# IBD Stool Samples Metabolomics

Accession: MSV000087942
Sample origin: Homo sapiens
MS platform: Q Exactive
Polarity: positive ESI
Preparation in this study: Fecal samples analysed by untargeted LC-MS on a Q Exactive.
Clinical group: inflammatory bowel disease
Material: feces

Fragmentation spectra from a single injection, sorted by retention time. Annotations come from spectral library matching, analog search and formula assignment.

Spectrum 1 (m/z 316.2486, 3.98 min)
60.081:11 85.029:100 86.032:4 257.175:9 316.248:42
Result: Marker ions: 85.029 acylcarnitine marker, 60.081 protonated trimethylamine. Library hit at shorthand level: CAR 10:0 | C17H33NO4 | [M+H]+.

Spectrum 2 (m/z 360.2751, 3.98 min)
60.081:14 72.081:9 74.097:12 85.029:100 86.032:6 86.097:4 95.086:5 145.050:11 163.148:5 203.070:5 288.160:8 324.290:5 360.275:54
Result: Assigned ions: 85.029 C4H5O2+, 74.097 C4H12N+, 60.081 C3H10N+. Fragments are those of a acylcarnitine. Mass fits CAR 12:0;O, C19H37NO5, as [M+H]+.

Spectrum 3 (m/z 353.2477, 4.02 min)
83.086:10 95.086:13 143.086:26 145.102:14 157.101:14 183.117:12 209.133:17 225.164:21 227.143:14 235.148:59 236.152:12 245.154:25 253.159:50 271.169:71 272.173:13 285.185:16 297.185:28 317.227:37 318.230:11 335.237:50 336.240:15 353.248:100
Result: Fragment formulas: 335.237 C24H31O+, 317.227 C24H29+, 297.185 C20H25O2+, 271.169 C18H23O2+, 253.159 C18H21O+, 235.148 C18H19+. Ion formula C24H33O2+; adduct and structure open. Class: Steroids and steroid derivatives. (p = 0.99)

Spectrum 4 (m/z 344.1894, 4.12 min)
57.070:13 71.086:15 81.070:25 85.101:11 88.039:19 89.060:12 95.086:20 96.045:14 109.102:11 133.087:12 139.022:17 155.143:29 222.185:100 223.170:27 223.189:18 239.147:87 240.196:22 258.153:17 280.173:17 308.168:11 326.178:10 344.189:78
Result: Fragments: 239.147 C14H23OS+, 222.185 C14H24NO+, 155.143 C10H19O+. Ion C17H30NO4S+, likely [M+H]+ of C17H29NO4S; structure open. Class: Carboxylic acids and derivatives. (p = 0.76)

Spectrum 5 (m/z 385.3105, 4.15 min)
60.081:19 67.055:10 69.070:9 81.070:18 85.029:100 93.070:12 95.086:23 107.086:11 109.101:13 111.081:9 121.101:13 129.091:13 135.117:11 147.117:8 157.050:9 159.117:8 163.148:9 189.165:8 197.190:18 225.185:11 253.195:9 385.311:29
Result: Assigned ions: 197.190 C13H25O+, 121.101 C9H13+, 109.101 C8H13+, 95.086 C7H11+, 85.029 C4H5O2+, 81.070 C6H9+. Ion formula C26H41O2+; adduct and structure open. (p = 1.00)

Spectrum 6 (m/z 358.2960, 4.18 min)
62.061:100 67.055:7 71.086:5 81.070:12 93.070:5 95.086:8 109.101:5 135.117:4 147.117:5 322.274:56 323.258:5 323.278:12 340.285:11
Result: Assigned ions: 340.285 C20H38NO3+, 322.274 C20H36NO2+, 81.070 C6H9+, 62.061 C2H8NO+. Ion formula C20H40NO4+; adduct and structure open. Class: Organonitrogen compounds. (p = 0.99)

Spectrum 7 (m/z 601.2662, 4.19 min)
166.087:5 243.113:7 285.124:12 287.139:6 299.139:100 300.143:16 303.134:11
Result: Assigned ions: 303.134 C16H19N2O4+, 299.139 C17H19N2O3+, 287.139 C16H19N2O3+, 285.124 C16H17N2O3+, 243.113 C14H15N2O2+, 166.087 C9H12NO2+. Ion formula C33H37N4O7+; adduct and structure open. Class: Tetrapyrroles and derivatives. (p = 0.95)

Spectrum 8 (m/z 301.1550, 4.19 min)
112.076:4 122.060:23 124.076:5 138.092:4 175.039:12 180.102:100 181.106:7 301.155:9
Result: Ion formula C17H21N2O3+; adduct and structure open. (p = 0.98)

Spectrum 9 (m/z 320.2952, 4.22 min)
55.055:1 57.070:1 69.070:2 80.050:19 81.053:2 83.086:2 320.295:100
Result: Fragment formulas: 80.050 C5H6N+, 69.070 C5H9+. Ion C21H38NO+, likely [M]+ of C21H38NO; structure open. (p = 0.85).
Candidates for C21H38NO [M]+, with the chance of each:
16-pyridin-1-ium-1-ylhexadecan-1-ol, OCCCCCCCCCCCCCCCC[n+]1ccccc1, p=0.16
something else, p=0.84

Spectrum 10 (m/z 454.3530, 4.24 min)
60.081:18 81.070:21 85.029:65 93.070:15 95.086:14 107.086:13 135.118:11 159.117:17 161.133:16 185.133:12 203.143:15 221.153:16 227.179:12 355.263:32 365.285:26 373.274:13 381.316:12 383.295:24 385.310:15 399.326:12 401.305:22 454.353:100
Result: Fragments: 383.295 C26H39O2+, 365.285 C26H37O+, 355.263 C24H35O2+, 85.029 C4H5O2+. CAR 19:2;O, C26H47NO5, [M+H]+; acylcarnitine by its class-specific fragments.

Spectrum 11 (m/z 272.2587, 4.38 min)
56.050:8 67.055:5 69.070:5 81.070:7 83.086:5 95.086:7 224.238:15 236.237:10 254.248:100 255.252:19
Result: Fragments: 254.248 C16H32NO+, 236.237 C16H30N+, 224.238 C15H30N+, 56.050 C3H6N+. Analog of SPB 17:1;O2; mass difference -14.0157, -CH2. So [M+H]+ of C16H33NO2. Likely change: one CH2 fewer (demethylated form or lower homolog). The link is tentative.

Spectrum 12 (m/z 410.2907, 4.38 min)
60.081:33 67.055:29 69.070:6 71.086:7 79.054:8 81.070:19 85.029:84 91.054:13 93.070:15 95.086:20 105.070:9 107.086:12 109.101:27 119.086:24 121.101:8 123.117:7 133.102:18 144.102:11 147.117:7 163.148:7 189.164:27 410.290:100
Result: Assigned ions: 189.164 C14H21+, 119.086 C9H11+, 109.101 C8H13+, 85.029 C4H5O2+, 67.055 C5H7+, 60.081 C3H10N+. Level 3: CAR 16:3;O | C23H39NO5 | [M+H]+.

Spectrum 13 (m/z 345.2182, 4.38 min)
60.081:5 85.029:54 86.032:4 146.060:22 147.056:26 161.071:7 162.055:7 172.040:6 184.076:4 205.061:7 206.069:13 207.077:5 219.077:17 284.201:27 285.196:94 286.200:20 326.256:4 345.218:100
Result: Fragments: 285.196 C18H25N2O+, 284.201 C19H26NO+, 219.077 C11H11N2O3+, 147.056 C8H7N2O+, 146.060 C9H8NO+, 85.029 C4H5O2+. Ion C20H29N2O3+, likely [M+H]+ of C20H28N2O3; structure open. (p = 0.84)

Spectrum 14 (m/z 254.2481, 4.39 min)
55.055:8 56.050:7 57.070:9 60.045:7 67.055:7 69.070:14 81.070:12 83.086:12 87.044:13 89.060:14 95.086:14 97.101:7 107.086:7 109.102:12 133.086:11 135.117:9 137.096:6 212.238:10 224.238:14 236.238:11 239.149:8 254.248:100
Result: Peaks explained: 224.238 C15H30N+, 109.102 C8H13+, 95.086 C7H11+, 83.086 C6H11+, 81.070 C6H9+, 69.070 C5H9+. Ion formula C16H32NO+; adduct and structure open. (p = 1.00)

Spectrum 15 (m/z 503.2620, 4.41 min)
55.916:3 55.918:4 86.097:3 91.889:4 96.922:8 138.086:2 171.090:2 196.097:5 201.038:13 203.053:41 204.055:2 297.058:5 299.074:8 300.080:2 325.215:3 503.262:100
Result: Assigned ions: 203.053 C6H12NaO6+, 201.038 C6H10NaO6+. Ion formula C26H40NaO8+; adduct and structure open. (p = 0.96)

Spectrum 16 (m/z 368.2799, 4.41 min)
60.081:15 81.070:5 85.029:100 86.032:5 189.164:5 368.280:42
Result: Fragment formulas: 85.029 C4H5O2+, 60.081 C3H10N+. Fragments are those of a acylcarnitine. Mass fits CAR 14:2, C21H37NO4, as [M+H]+.

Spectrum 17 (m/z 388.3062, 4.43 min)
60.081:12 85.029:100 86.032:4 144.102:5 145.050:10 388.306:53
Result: Main product ions: 145.050 C6H9O4+, 144.102 C7H14NO2+, 85.029 C4H5O2+, 60.081 C3H10N+. Level 3: CAR 14:0;O | C21H41NO5 | [M+H]+.

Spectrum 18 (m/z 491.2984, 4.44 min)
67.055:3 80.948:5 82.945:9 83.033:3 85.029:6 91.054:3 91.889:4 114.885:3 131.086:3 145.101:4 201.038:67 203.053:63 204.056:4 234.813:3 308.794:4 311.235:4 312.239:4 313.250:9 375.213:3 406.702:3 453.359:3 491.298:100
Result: Assigned ions: 203.053 C6H12NaO6+, 201.038 C6H10NaO6+. Ion C26H44NaO7+, likely [M+Na]+ of C26H44O7; structure open. Class: Prenol lipids. (p = 0.94)

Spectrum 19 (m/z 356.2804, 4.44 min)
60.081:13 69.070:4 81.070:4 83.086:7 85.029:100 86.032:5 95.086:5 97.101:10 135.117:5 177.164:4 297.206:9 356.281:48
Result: Fragments: 297.206 C17H29O4+, 97.101 C7H13+, 95.086 C7H11+, 85.029 C4H5O2+, 83.086 C6H11+, 60.081 C3H10N+. Fragments are those of a acylcarnitine. Mass fits CAR 13:1, C20H37NO4, as [M+H]+.

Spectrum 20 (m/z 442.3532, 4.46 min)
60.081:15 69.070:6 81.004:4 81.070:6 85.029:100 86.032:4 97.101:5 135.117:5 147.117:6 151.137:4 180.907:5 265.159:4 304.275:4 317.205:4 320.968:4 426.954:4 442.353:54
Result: Assigned ions: 85.029 C4H5O2+, 60.081 C3H10N+. Fragments are those of a acylcarnitine. Mass fits CAR 18:1;O, C25H47NO5, as [M+H]+.

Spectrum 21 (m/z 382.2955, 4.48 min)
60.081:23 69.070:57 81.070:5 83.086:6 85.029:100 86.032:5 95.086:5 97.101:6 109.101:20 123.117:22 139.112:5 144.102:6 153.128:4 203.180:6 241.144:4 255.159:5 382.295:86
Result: Fragments: 123.117 C9H15+, 109.101 C8H13+, 85.029 C4H5O2+, 83.086 C6H11+, 69.070 C5H9+, 60.081 C3H10N+. CAR 15:2, C22H39NO4, [M+H]+; acylcarnitine by its class-specific fragments.

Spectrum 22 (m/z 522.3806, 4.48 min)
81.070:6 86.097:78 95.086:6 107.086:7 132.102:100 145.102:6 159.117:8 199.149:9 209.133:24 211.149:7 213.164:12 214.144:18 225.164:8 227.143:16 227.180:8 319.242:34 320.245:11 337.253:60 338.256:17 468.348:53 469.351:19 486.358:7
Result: [M+H]+ of C30H51NO6: Leucocholic acid, CC(C)CC(NC(=O)CCC(C)C1CCC2C3C(O)CC4CC(O)CCC4(C)C3CC(O)C12C)C(=O)O, or an isomer much like it. Class: Steroids and steroid derivatives. (p = 0.95).
Candidates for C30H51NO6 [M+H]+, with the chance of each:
Leucocholic acid, CC(C)CC(NC(=O)CCC(C)C1CCC2C3C(O)CC4CC(O)CCC4(C)C3CC(O)C12C)C(=O)O, p=0.08
Ile-CA, CCC(C)C(NC(=O)CCC(C)C1CCC2C3C(O)CC4CC(O)CCC4(C)C3CC(O)C12C)C(=O)O, p=0.06
CC(CCC(=O)NCCCCCC(=O)O)C1CCC2C3C(O)CC4CC(O)CCC4(C)C3CC(O)C12C, p=0.06
CCC(C)C(NC(=O)CCC(C)C1CCC2C3CC(O)C4CC(O)CCC4(C)C3CC(O)C12C)C(=O)O, p=0.03
COC(=O)C(NC(=O)CCC(C)C1CCC2C3C(O)CC4CC(O)CCC4(C)C3CC(O)C12C)C(C)C, p=0.03
something else, p=0.74

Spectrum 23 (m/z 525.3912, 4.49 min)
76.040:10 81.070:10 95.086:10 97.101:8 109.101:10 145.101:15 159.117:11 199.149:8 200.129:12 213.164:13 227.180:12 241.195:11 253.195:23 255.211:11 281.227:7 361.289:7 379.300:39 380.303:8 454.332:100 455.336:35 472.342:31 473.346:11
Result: Main product ions: 472.342 C29H46NO4+, 454.332 C29H44NO3+, 379.300 C27H39O+, 253.195 C19H25+, 213.164 C16H21+, 145.101 C11H13+. Ion C29H53N2O6+, likely [M+NH4]+ of C29H49NO6; structure open. Class: Steroids and steroid derivatives. (p = 0.90).
Candidates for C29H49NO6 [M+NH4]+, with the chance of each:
CC(CCCC(C)C1CCC2C3C(O)CC4CC(O)CCC4(C)C3CC(O)C12C)C(=O)NCC(=O)O (in silico), p=0.13
something else, p=0.87

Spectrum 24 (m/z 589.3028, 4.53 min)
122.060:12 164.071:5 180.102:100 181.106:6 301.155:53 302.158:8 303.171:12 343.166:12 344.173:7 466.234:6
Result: Ion C33H41N4O6+, likely [M+H]+ of C33H40N4O6; structure open. Class: Tetrapyrroles and derivatives. (p = 0.99).
Candidates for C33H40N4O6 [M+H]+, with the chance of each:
C=CC1=C(C)C(Cc2[nH]c(Cc3[nH]c(CC4NC(=O)C(C)=C4C=C)c(C)c3CCC(=O)O)c(CCC(=O)O)c2C)NC1=O, p=0.40
C=CC1=C(C)C(Cc2[nH]c(Cc3[nH]c(CC4NC(=O)C(C=C)=C4C)c(C)c3CCC(=O)O)c(CCC(=O)O)c2C)NC1=O (in silico), p=0.03
something else, p=0.57

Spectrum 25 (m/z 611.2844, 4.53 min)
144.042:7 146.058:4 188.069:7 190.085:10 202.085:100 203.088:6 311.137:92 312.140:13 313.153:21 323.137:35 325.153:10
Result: Fragment formulas: 323.137 C17H20N2NaO3+, 313.153 C16H22N2NaO3+, 311.137 C16H20N2NaO3+, 202.085 C10H13NNaO2+. Ion C33H40N4NaO6+, likely [M+Na]+ of C33H40N4O6; structure open. Class: Tetrapyrroles and derivatives. (p = 0.96).
Candidates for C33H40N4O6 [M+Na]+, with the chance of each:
C=CC1=C(C)C(Cc2[nH]c(Cc3[nH]c(CC4NC(=O)C(C)=C4C=C)c(C)c3CCC(=O)O)c(CCC(=O)O)c2C)NC1=O, p=0.30
C=CC1=C(C)C(Cc2[nH]c(Cc3[nH]c(CC4NC(=O)C(C=C)=C4C)c(C)c3CCC(=O)O)c(CCC(=O)O)c2C)NC1=O (in silico), p=0.07
something else, p=0.63
